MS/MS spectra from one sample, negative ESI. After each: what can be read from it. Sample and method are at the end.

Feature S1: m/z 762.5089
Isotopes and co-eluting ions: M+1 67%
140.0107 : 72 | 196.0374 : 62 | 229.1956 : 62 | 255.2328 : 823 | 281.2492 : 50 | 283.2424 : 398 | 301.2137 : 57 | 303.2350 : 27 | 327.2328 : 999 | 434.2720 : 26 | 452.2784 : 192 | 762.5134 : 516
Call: Lipid: PE 16:0_22:6 (C43H74NO8P, [M-H]-). It comes off at 721 s. CE 25.
Peak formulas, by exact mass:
  762.5134: C43H73NO8P- precursor
  452.2784: C21H43NO7P-
  327.2328: C22H31O2-
  283.2424: C21H31-
  281.2492: C18H33O2-
  255.2328: C16H31O2-
  229.1956: C17H25-
  196.0374: C5H11NO5P-
  140.0107: C2H7NO4P-

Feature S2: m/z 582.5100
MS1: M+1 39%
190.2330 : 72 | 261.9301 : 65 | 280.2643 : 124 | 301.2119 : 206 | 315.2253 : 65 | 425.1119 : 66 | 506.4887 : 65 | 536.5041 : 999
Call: Composition C35H68NO5-; not identified further. Class: Sphingolipids. It comes off at 718 s. CE 25.
Peak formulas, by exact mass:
  536.5041: C34H66NO3- loss of CH2O2
  280.2643: C18H34NO-

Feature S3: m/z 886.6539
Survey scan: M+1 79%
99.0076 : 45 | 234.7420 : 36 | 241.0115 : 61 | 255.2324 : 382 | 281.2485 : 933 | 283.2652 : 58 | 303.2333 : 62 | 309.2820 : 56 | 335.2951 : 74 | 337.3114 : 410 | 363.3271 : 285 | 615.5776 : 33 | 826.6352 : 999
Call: Fragments are those of a phosphatidylcholine. Mass fits PC 40:2, C48H92NO8P, as [M+HCOO]-. It comes off at 718 s. CE 25.
Peak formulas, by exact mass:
  363.3271: C24H43O2-
  337.3114: C22H41O2-
  335.2951: C22H39O2-
  303.2333: C20H31O2-
  281.2485: C18H33O2-
  255.2324: C16H31O2-
  241.0115: C6H10O8P-

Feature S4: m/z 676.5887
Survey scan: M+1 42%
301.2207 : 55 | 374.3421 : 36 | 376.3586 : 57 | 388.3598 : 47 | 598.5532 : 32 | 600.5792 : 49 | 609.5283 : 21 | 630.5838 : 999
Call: Composition C42H78NO5-; not identified further. Class: Sphingolipids. It comes off at 720 s. CE 25.
Peak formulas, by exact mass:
  630.5838: C41H76NO3- loss of CH2O2
  376.3586: C25H46NO-

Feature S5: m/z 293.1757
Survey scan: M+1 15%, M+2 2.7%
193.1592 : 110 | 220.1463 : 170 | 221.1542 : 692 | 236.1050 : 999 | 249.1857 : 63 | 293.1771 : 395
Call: Composition C17H25O4-; not identified further. It comes off at 721 s. CE 25.
Peak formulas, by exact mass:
  293.1771: C17H25O4- precursor
  249.1857: C16H25O2- loss of CO2
  236.1050: C13H16O4-•
  221.1542: C14H21O2- loss of C3H4O2
  220.1463: C14H20O2-•
  193.1592: C13H21O-

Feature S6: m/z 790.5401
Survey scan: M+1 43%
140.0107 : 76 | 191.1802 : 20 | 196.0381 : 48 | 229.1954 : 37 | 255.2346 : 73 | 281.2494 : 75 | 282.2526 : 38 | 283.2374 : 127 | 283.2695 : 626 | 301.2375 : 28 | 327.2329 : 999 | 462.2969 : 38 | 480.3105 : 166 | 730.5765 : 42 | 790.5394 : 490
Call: C45H77NO8P-; most likely C45H78NO8P as [M-H]-. No structure assigned. It comes off at 718 s. CE 25.
Peak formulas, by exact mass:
  790.5394: C45H77NO8P- precursor
  327.2329: C22H31O2-
  281.2494: C18H33O2-
  196.0381: C5H11NO5P-
  140.0107: C2H7NO4P-

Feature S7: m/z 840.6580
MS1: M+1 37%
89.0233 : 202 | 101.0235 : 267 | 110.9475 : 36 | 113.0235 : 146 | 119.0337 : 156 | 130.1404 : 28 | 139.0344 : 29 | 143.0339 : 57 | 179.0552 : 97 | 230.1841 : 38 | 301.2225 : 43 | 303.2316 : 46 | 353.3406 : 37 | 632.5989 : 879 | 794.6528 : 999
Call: Composition C48H90NO10-; not identified further. It comes off at 717 s. CE 25.
Peak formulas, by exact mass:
  794.6528: C47H88NO8- loss of CH2O2
  632.5989: C41H78NO3-
  179.0552: C6H11O6-
  143.0339: C6H7O4-
  113.0235: C5H5O3-
  101.0235: C4H5O3-

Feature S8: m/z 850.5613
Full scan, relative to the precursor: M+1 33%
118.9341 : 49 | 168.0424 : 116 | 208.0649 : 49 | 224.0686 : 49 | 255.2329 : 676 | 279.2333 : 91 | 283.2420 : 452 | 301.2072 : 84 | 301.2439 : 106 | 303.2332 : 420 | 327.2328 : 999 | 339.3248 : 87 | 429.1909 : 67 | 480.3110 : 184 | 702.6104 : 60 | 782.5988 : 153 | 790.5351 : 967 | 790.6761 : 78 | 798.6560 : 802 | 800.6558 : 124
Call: Head-group and chain ions give phosphatidylcholine: PC 16:0_22:6, C46H80NO8P, [M+HCOO]-. It comes off at 722 s. CE 25.
Peak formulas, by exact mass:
  480.3110: C30H42NO4-
  429.1909: C24H29O7-
  327.2328: C22H31O2-
  303.2332: C20H31O2-
  283.2420: C21H31-
  279.2333: C18H31O2-
  255.2329: C16H31O2-
  224.0686: C7H15NO5P-
  168.0424: C4H11NO4P-

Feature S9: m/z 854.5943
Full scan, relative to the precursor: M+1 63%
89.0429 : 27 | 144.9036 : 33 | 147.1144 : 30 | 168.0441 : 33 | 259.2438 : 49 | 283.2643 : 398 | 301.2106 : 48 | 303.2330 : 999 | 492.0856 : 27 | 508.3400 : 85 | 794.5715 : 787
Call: Head-group and chain ions give phosphatidylcholine: PC 18:0_20:4, C46H84NO8P, [M+HCOO]-. It comes off at 719 s. CE 25.
Peak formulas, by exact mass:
  794.5715: C45H81NO8P- loss of C2H4O2
  508.3400: C25H51NO7P-
  303.2330: C20H31O2-
  283.2643: C18H35O2-
  259.2438: C19H31-

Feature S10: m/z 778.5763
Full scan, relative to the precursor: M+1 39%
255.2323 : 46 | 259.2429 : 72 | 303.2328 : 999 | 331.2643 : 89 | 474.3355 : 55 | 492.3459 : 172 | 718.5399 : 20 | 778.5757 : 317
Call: C45H81NO7P-; most likely C45H82NO7P as [M-H]-. No structure assigned. Class: Glycerophospholipids. It comes off at 718 s. CE 25.
Peak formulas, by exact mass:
  778.5757: C45H81NO7P- precursor
  492.3459: C25H51NO6P-
  474.3355: C25H49NO5P-
  331.2643: C22H35O2-
  303.2328: C20H31O2-
  259.2429: C19H31-
  255.2323: C16H31O2-

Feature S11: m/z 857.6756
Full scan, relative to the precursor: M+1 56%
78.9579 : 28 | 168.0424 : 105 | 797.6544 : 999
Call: Lipid SM 42:2;O2 (C47H93N2O6P, [M+HCOO]-); chains and positions are not fixed. It comes off at 723 s. CE 25.
Peak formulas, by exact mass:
  797.6544: C46H90N2O6P- loss of C2H4O2
  168.0424: C4H11NO4P-

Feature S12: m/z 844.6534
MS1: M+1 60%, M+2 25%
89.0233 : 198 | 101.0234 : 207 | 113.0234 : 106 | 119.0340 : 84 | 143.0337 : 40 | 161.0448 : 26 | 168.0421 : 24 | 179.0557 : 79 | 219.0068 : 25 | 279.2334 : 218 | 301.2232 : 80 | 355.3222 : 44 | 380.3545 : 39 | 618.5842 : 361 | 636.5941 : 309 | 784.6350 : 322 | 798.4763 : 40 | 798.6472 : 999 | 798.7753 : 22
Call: Composition C47H90NO11-; not identified further. It comes off at 720 s. CE 25.
Peak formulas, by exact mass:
  798.6472: C46H88NO9- loss of CH2O2
  636.5941: C40H78NO4-
  618.5842: C40H76NO3-
  355.3222: C22H43O3-
  279.2334: C18H31O2-
  179.0557: C6H11O6-
  119.0340: C4H7O4-
  113.0234: C5H5O3-
  101.0234: C4H5O3-

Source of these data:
Acquired on: Thermo Q Exactive Plus Orbitrap
Run type: pooled QC
Method: negative mode, reversed phase C18
Sample: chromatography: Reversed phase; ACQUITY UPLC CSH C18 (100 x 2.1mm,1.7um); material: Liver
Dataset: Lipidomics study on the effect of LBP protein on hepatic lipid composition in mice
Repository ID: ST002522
